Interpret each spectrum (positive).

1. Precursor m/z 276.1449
SMALL [≤ 15 %]: 95.048 [C6H7O+] / 203.112 / 96.079 / 166.088 / 116.035 [C4H6NO3+] / 194.934 / 113.061 / 86.097 [C5H12N+] / 100.039 [C4H6NO2+] / 156.102 / 73.031 / 180.097 / 103.073 / 143.090
LARGE [> 15 %]: 202.108 [C9H16NO4+] / 142.086 [C7H12NO2+] / 120.081 [C8H10N+] / 124.075 [C7H10NO+] / 184.098 [C9H14NO3+] / 98.025 [C4H4NO2+]
What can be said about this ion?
Likely formula C12H21NO6 ([M+H]+, ion C12H22NO6+). RT = 3.4 min.
Chance of each structure for C12H21NO6 [M+H]+: CCC(=O)OCC(C)(C)C(O)C(=O)NCCC(=O)O (in silico) 0.20; CCC(=O)OC(=O)CCNC(=O)C(O)C(C)(C)CO 0.05; not listed 0.75

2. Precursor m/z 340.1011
SMALL [≤ 15 %]: 306.136 / 304.124 [C19H15FN3+] / 209.062 / 246.030 / 290.112 / 309.060 [C18H11ClFN2+] / 263.096 / 299.074 [C17H13ClFN2+] / 325.077 / 282.051 / 245.035 / 236.087 [C16H11FN+] / 310.065 / 264.101 / 311.054 / 285.059 / 184.072 / 258.045 / 249.080 / 208.054 / 327.081 / 283.042 / 265.116 / 326.080 / 184.100
LARGE [> 15 %]: 340.102 [C19H16ClFN3+ precursor] / 305.133 [C19H16FN3+•] / 244.032 [C14H8ClFN+]
Annotation?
Likely formula C19H15ClFN3 ([M+H]+, ion C19H16ClFN3+). Likely class: Benzodiazepines. RT = 4.1 min.
Chance of each structure for C19H15ClFN3 [M+H]+: Cc1nc(C)n2c1CN=C(c1ccccc1F)c1cc(Cl)ccc1-2 0.13; Cc1nc2n(c1C)-c1ccc(Cl)cc1C(c1ccccc1F)=NC2 0.04; not listed 0.83

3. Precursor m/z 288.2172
SMALL [≤ 15 %]: 288.218 [C15H30NO4+ precursor] / 144.100 / 145.101 [C11H13+] / 109.102 [C8H13+] / 167.040 / 166.088 / 119.087 / 170.074 / 249.117 / 91.055 [C7H7+] / 215.119 / 143.090 / 233.131 / 189.043 / 131.086 / 157.017 / 95.086 / 128.062 / 86.033 / 146.105 / 197.116 / 185.048 / 265.074 / 167.084 / 229.141 / 235.098
LARGE [> 15 %]: 85.028 [C4H5O2+] / 224.123
Identity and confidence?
The ion is C15H30NO4+. Likely class: Fatty Acyls. RT = 4.2 min

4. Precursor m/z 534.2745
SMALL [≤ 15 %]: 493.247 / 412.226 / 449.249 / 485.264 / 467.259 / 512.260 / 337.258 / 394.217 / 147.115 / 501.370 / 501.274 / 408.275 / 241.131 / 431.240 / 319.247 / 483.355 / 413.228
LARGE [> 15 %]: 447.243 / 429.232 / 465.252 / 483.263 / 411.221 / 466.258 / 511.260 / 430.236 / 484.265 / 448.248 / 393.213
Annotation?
Not annotated. RT = 4.4 min

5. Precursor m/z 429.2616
SMALL [≤ 15 %]: 225.184 [C14H25O2+] / 127.111 [C8H15O+] / 85.028 [C4H5O2+] / 249.185 [C16H25O2+] / 353.248 [C24H33O2+] / 147.117 [C11H15+] / 144.102 / 109.100 [C8H13+] / 121.100 / 354.249 / 133.101 [C10H13+] / 135.118 / 226.185 / 213.164 [C16H21+] / 93.070 [C7H9+] / 427.210 / 231.177 / 395.299 / 143.144 / 145.099 / 189.164 [C14H21+] / 351.215 [C18H32NaO5+] / 355.255 / 251.183 / 83.084 / 211.147 / 91.054 [C7H7+]
LARGE [> 15 %]: 429.262 [C24H38NaO5+ precursor]
Best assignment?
Likely formula C24H38O5 ([M+Na]+, ion C24H38NaO5+). Likely class: Steroids and steroid derivatives. RT = 5.0 min.
Chance of each structure for C24H38O5 [M+Na]+: 3-alpha-7-beta-12-keto, CC(CCC(=O)O)C1CCC2C3C(O)CC4CC(O)CCC4(C)C3CC(=O)C12C 0.07; 3alpha,9alpha-Dihydroxy-11-oxo-5beta-cholan-24-oic Acid, CC(CCC(=O)O)C1CCC2C3CCC4CC(O)CCC4(C)C3(O)C(=O)CC12C 0.05; CC(CCC(=O)O)C1CCC2C3C(O)CC4CC(O)CCC4(C)C3C(=O)CC12C 0.04; not listed 0.84

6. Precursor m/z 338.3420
LARGE [> 15 %]: 83.085 [C6H11+] / 95.085 [C7H11+] / 102.092 [C5H12NO+] / 163.146 / 93.069 [C7H9+] / 135.117 [C10H15+] / 338.342 [C22H44NO+ precursor] / 116.111 / 121.101 [C9H13+] / 149.130 / 114.090 [C6H12NO+]
What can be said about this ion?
Likely formula C22H43NO ([M+H]+, ion C22H44NO+). RT = 9.9 min

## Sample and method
Species: Acinonyx jubatus
Mass spectrometer: maXis
Study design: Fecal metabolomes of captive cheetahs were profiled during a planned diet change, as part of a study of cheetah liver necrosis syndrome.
Run details: method: C18 UHPLC, maXis Q-TOF, positive mode; extract: 50% methanol; material: feces; treatment: beef-only diet
Study: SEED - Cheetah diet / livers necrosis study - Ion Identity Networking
